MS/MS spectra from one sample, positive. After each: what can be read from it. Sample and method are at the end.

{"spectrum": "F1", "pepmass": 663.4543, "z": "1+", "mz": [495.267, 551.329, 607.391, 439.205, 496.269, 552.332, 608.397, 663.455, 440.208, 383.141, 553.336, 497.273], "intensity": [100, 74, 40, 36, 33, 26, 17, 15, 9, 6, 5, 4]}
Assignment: Level 2: Tris(2,4-di-tert-butylphenyl)phosphate | C42H63O4P | [M+H]+ | CC(C)(C)c1ccc(OP(=O)(Oc2ccc(C(C)(C)C)cc2C(C)(C)C)Oc2ccc(C(C)(C)C)cc2C(C)(C)C)c(C(C)(C)C)c1. It comes off at 11.3 min.

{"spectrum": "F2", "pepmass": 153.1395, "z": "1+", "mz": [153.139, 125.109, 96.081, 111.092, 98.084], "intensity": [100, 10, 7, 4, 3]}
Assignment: Ion formula C9H17N2+; adduct and structure open. Confidence 1.00. It comes off at 12.2 min.

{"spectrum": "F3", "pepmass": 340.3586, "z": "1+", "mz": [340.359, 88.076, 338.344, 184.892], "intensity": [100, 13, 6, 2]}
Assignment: Ion formula C22H46NO+; adduct and structure open. Confidence 0.93. It comes off at 9.4 min.
Ranked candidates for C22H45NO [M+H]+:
0.16 Docosanamide, CCCCCCCCCCCCCCCCCCCCCC(N)=O
0.05 4-octadecylmorpholine, CCCCCCCCCCCCCCCCCCN1CCOCC1
0.79 other

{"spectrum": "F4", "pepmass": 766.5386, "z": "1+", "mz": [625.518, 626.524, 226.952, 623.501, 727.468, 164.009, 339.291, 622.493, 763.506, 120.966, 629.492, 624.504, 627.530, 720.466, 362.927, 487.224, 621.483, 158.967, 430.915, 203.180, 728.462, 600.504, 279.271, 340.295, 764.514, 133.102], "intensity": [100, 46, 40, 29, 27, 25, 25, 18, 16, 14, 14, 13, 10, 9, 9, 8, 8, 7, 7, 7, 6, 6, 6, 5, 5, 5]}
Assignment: PE 38:5, C43H76NO8P, [M+H]+; phosphatidylethanolamine by its class-specific fragments. It comes off at 12.1 min.

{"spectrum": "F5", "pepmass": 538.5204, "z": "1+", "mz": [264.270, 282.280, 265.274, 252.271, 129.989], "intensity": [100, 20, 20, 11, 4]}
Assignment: Cer 18:1;O2/16:0, C34H67NO3, [M+H]+; ceramide by its class-specific fragments. It comes off at 10.9 min.

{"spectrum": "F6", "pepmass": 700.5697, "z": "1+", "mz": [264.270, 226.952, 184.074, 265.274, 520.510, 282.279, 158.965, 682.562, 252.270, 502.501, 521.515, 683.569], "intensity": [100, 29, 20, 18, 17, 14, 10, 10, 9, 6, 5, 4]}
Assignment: Head-group and chain ions give hexosylceramide: HexCer 18:1;O2/16:0, C40H77NO8, [M+H]+. Double-bond positions are not determined. It comes off at 9.9 min.

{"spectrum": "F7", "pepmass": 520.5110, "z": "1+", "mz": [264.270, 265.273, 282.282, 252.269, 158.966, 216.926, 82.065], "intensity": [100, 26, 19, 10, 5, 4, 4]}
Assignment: Fragments are those of a ceramide. Mass fits Cer 18:1;O2/16:0, C34H67NO3, as [M+H-H2O]+. It comes off at 10.9 min.

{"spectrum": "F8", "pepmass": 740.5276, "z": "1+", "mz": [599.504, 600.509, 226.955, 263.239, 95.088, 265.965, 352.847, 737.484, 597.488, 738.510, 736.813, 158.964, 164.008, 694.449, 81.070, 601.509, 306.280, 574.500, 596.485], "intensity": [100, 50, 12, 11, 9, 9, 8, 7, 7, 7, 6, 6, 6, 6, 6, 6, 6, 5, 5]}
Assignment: [M+H]+ of PE 36:4, C41H74NO8P (rule-based lipid annotation). It comes off at 10.1 min.

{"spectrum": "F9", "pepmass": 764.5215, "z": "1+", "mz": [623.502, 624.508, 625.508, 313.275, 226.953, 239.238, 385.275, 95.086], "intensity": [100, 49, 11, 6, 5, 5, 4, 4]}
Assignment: Lipid: PE 38:6 (C43H74NO8P, [M+H]+). It comes off at 10.2 min.

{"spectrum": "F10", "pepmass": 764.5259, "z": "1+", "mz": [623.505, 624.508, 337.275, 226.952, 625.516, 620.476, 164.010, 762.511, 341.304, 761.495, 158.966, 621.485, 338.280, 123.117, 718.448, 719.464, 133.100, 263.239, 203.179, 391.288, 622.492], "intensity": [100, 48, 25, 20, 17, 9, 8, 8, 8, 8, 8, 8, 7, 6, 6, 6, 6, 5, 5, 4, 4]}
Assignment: PE 38:6, C43H74NO8P, [M+H]+; phosphatidylethanolamine by its class-specific fragments. It comes off at 9.8 min.

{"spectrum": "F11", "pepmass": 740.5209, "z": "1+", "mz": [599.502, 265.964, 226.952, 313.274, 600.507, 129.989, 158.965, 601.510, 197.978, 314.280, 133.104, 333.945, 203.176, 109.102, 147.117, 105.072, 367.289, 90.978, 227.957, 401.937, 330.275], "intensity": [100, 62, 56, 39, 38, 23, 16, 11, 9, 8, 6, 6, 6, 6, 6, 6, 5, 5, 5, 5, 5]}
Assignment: PE 36:4, C41H74NO8P, [M+H]+; phosphatidylethanolamine by its class-specific fragments. It comes off at 11.0 min.

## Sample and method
Sample origin: Mus musculus
Instrument: impact
Preparation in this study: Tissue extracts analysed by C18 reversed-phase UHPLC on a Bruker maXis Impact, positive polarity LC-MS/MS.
Sample metadata: material: cervix; method: C18 RP-UHPLC positive maXis Impact; treatment: Trichomonas colonization
Accession: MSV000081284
